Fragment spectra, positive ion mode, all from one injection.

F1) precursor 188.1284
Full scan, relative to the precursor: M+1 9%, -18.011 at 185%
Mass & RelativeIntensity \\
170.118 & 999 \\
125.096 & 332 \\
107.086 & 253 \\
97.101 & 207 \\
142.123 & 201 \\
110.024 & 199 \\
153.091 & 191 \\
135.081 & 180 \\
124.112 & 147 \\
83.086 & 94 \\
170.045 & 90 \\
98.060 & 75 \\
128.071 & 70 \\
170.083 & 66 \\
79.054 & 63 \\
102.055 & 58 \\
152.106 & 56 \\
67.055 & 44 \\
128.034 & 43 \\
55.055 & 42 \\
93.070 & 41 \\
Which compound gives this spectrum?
C9H18NO3+; most likely C9H17NO3 as [M+H]+. No structure assigned. Class: Fatty Acyls. (p = 0.95). Retention 2.3 min. Energy setting: 30.
Annotated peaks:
170.118 C9H16NO2+
153.091 C9H13O2+
142.123 C8H16NO+
135.081 C9H11O+
128.071 C6H10NO2+
125.096 C8H13O+
124.112 C8H14N+
107.086 C8H11+
102.055 C4H8NO2+
98.060 C5H8NO+
97.101 C7H13+
93.070 C7H9+
83.086 C6H11+
79.054 C6H7+
67.055 C5H7+
55.055 C4H7+
Ranked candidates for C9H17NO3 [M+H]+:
9-amino-9-oxononanoic acid, NC(=O)CCCCCCCC(=O)O, p=0.34
8-amino-7-oxononanoic acid, CC(N)C(=O)CCCCCC(=O)O, p=0.07
8-amino-2-methyl-8-oxooctanoic acid, CC(CCCCCC(N)=O)C(=O)O, p=0.05
something else, p=0.54

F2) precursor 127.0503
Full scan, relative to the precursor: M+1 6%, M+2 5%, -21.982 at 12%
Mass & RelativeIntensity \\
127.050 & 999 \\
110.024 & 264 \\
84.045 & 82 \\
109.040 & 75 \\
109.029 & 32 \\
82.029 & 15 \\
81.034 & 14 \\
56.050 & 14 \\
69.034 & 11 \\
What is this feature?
C5H6N2O2, seen as [M+H]+. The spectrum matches Thymine, n1c(O)ncc(C)c1O (MSI level 2). Belongs to Diazines. Retention 2.3 min. Energy setting: 30.
Annotated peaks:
127.050 precursor
110.024 C5H4NO2+
109.040 C5H5N2O+
84.045 C4H6NO+
82.029 C4H4NO+
56.050 C3H6N+

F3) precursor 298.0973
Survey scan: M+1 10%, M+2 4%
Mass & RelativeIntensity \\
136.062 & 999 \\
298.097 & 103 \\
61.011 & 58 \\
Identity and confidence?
Neutral formula C11H15N5O3S ([M+H]+); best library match 5'-methylthioadenosine, SMILES CSCC1OC(n2cnc3c(N)ncnc32)C(O)C1O. (Nucleosides, nucleotides, and analogues > 5-deoxyribonucleosides). Retention 2.3 min. Energy setting: 30.
Annotated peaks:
298.097 precursor
136.062 C5H6N5+ protonated adenine
61.011 C2H5S+

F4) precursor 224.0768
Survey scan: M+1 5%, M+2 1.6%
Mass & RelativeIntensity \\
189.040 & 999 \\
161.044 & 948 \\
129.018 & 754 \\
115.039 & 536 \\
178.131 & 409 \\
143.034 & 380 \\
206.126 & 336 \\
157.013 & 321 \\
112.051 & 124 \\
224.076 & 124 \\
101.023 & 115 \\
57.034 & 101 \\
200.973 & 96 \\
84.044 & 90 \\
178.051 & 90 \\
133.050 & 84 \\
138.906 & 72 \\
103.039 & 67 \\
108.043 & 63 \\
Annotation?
C7H14NO7+; most likely C7H10O7 as [M+NH4]+. No structure assigned. (p = 0.99). Retention 2.3 min. Energy setting: 30.
Annotated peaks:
224.076 precursor
189.040 C7H9O6+
161.044 C6H9O5+
157.013 C6H5O5+
143.034 C6H7O4+
133.050 C5H9O4+
129.018 C5H5O4+
115.039 C5H7O3+
103.039 C4H7O3+
101.023 C4H5O3+
57.034 C3H5O+

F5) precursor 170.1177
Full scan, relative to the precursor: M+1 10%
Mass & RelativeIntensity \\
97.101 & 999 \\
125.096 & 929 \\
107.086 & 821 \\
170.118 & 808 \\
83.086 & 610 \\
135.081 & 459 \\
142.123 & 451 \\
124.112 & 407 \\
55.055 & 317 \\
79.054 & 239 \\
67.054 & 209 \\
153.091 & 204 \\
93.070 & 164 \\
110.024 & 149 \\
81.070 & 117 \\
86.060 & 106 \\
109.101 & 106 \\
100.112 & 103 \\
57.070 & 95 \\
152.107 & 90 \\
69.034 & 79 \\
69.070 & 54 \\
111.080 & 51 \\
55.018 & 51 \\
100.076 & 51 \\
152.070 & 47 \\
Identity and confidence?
The ion is C9H16NO2+. (p = 1.00). Retention 2.3 min. Energy setting: 30.
Annotated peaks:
170.118 precursor
153.091 C9H13O2+
152.107 C9H14NO+
142.123 C8H16NO+
135.081 C9H11O+
125.096 C8H13O+
124.112 C8H14N+
111.080 C7H11O+
109.101 C8H13+
107.086 C8H11+
100.112 C6H14N+
100.076 C5H10NO+
97.101 C7H13+
93.070 C7H9+
86.060 C4H8NO+
83.086 C6H11+
81.070 C6H9+
79.054 C6H7+
69.070 C5H9+
69.034 C4H5O+
67.054 C5H7+
57.070 C4H9+
55.055 C4H7+
55.018 C3H3O+

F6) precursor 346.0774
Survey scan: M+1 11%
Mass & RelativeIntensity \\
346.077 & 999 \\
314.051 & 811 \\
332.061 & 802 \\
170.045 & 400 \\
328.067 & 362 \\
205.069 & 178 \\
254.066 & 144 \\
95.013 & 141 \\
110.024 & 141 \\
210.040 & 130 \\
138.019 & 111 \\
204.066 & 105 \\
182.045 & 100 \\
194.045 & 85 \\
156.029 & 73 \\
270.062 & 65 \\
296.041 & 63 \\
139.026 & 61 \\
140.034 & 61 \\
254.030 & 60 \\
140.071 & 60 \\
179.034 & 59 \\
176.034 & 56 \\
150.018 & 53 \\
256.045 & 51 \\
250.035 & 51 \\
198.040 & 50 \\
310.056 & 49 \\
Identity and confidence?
The ion is C13H16NO10+. (p = 0.99). Retention 2.3 min. Energy setting: 30.
Annotated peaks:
346.077 precursor
332.061 C12H14NO10+
328.067 C13H14NO9+
314.051 C12H12NO9+
310.056 C13H12NO8+
296.041 C12H10NO8+
270.062 C11H12NO7+
256.045 C10H10NO7+
254.066 C11H12NO6+
254.030 C10H8NO7+
250.035 C11H8NO6+
210.040 C9H8NO5+
204.066 C11H10NO3+
198.040 C8H8NO5+
194.045 C9H8NO4+
182.045 C8H8NO4+
179.034 C9H7O4+
176.034 C9H6NO3+
170.045 C7H8NO4+
156.029 C6H6NO4+
150.018 C7H4NO3+
140.071 C7H10NO2+
140.034 C6H6NO3+
138.019 C6H4NO3+
110.024 C5H4NO2+
95.013 C5H3O2+

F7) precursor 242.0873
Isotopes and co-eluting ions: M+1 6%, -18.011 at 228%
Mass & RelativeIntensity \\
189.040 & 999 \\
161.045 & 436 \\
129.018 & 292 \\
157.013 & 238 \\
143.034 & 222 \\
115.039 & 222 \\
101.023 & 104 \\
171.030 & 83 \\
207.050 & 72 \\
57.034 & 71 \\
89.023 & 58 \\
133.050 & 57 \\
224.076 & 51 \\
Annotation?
C7H16NO8+; most likely C7H12O8 as [M+NH4]+. No structure assigned. (p = 1.00). Retention 2.3 min. Energy setting: 30.
Annotated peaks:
224.076 C7H14NO7+
207.050 C7H11O7+
189.040 C7H9O6+
171.030 C7H7O5+
161.045 C6H9O5+
157.013 C6H5O5+
143.034 C6H7O4+
133.050 C5H9O4+
129.018 C5H5O4+
115.039 C5H7O3+
101.023 C4H5O3+
89.023 C3H5O3+
57.034 C3H5O+
Ranked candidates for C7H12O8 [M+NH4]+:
2,3,5-trihydroxy-4-methoxyhexanedioic acid, COC(C(O)C(=O)O)C(O)C(O)C(=O)O, p=0.07
3,4,5,6-tetrahydroxy-4-methoxyoxane-2-carboxylic acid, COC1(O)C(O)C(O)OC(C(=O)O)C1O, p=0.04
3,4,5,6-tetrahydroxy-3-methoxyoxane-2-carboxylic acid, COC1(O)C(C(=O)O)OC(O)C(O)C1O, p=0.04
2,3,4-trihydroxy-5-methoxyhexanedioic acid, COC(C(=O)O)C(O)C(O)C(O)C(=O)O (in silico), p=0.03
something else, p=0.82

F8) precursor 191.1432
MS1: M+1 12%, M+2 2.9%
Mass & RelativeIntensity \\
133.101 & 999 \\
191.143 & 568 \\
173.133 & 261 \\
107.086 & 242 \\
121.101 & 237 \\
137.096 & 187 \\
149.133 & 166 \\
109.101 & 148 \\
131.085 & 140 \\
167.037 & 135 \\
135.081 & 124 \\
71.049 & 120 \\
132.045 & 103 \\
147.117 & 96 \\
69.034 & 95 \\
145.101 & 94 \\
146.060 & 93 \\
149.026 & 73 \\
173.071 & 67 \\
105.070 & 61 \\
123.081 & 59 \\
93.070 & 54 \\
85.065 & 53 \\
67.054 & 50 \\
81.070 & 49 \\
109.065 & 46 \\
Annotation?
The ion is C13H19O+. (p = 1.00). Retention 2.3 min. Energy setting: 30.
Annotated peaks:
191.143 precursor
173.133 C13H17+
149.133 C11H17+
147.117 C11H15+
145.101 C11H13+
137.096 C9H13O+
135.081 C9H11O+
133.101 C10H13+
131.085 C10H11+
123.081 C8H11O+
121.101 C9H13+
109.101 C8H13+
109.065 C7H9O+
107.086 C8H11+
105.070 C8H9+
93.070 C7H9+
85.065 C5H9O+
81.070 C6H9+
71.049 C4H7O+
69.034 C4H5O+
67.054 C5H7+

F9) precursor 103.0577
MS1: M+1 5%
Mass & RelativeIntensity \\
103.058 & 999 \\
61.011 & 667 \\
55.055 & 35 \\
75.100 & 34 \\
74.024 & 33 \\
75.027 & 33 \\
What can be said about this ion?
The ion is C5H11S+. (p = 1.00). Retention 2.3 min. Energy setting: 30.
Annotated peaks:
103.058 precursor
75.027 C3H7S+
61.011 C2H5S+
55.055 C4H7+
Ranked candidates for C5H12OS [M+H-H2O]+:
4-methylsulanylbutan-2-ol, CSCCC(C)O, p=0.21
4-(Methylthio)butanol, CSCCCCO, p=0.07
something else, p=0.72

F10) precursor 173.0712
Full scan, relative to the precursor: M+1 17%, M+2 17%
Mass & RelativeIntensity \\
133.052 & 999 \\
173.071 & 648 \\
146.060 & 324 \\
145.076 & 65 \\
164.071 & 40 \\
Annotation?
The ion is C10H9N2O+. Class: Indoles and derivatives. (p = 1.00). Retention 2.3 min. Energy setting: 30.
Annotated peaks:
173.071 precursor
146.060 C9H8NO+
145.076 C9H9N2+
133.052 C8H7NO+•

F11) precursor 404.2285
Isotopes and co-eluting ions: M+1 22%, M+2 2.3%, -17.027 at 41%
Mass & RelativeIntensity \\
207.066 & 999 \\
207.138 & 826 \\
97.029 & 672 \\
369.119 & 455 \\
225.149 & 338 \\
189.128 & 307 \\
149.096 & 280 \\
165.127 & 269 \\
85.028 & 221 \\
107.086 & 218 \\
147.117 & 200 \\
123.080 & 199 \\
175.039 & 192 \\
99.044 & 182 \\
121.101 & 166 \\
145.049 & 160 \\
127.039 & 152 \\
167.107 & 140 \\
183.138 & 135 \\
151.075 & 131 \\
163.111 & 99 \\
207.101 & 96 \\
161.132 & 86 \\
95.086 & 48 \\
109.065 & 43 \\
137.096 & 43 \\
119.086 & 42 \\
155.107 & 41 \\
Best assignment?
C19H34NO8+; most likely C19H30O8 as [M+NH4]+. No structure assigned. (p = 0.99). Retention 2.3 min. Energy setting: 30.
Annotated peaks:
225.149 C13H21O3+
207.138 C13H19O2+
207.101 C12H15O3+
207.066 C11H11O4+
189.128 C13H17O+
183.138 C11H19O2+
175.039 C10H7O3+
167.107 C10H15O2+
165.127 C11H17O+
163.111 C11H15O+
161.132 C12H17+
155.107 C9H15O2+
151.075 C9H11O2+
149.096 C10H13O+
147.117 C11H15+
145.049 C6H9O4+
137.096 C9H13O+
127.039 C6H7O3+
123.080 C8H11O+
121.101 C9H13+
119.086 C9H11+
109.065 C7H9O+
107.086 C8H11+
99.044 C5H7O2+
97.029 C5H5O2+
95.086 C7H11+
85.028 C4H5O2+
Ranked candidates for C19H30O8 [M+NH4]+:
CC(=O)C=CC12OC1(C)CC(OC1OC(CO)C(O)C(O)C1O)CC2(C)C, p=0.09
Sonchuionoside C, CC(=O)C=CC1=C(C)C(O)C(OC2OC(CO)C(O)C(O)C2O)CC1(C)C, p=0.03
something else, p=0.88

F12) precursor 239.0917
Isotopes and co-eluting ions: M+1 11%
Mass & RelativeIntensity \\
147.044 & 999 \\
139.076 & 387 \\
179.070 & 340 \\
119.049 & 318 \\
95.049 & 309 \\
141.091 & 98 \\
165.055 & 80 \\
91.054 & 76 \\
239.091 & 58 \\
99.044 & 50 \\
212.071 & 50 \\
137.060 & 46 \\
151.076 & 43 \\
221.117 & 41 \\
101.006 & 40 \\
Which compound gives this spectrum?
The ion is C12H15O5+. (p = 1.00). Retention 2.3 min. Energy setting: 30.
Annotated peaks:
239.091 precursor
179.070 C10H11O3+
165.055 C9H9O3+
151.076 C9H11O2+
147.044 C9H7O2+
141.091 C8H13O2+
139.076 C8H11O2+
137.060 C8H9O2+
119.049 C8H7O+
99.044 C5H7O2+
95.049 C6H7O+
91.054 C7H7+

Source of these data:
Organism or sample type: Arabidopsis thaliana
Acquired on: Thermo Q Exactive HF hybrid Orbitrap
Method: HILIC amide, positive mode
Material: plant tissue
Project: Arabidopsis Nit1 knockout metabolomics
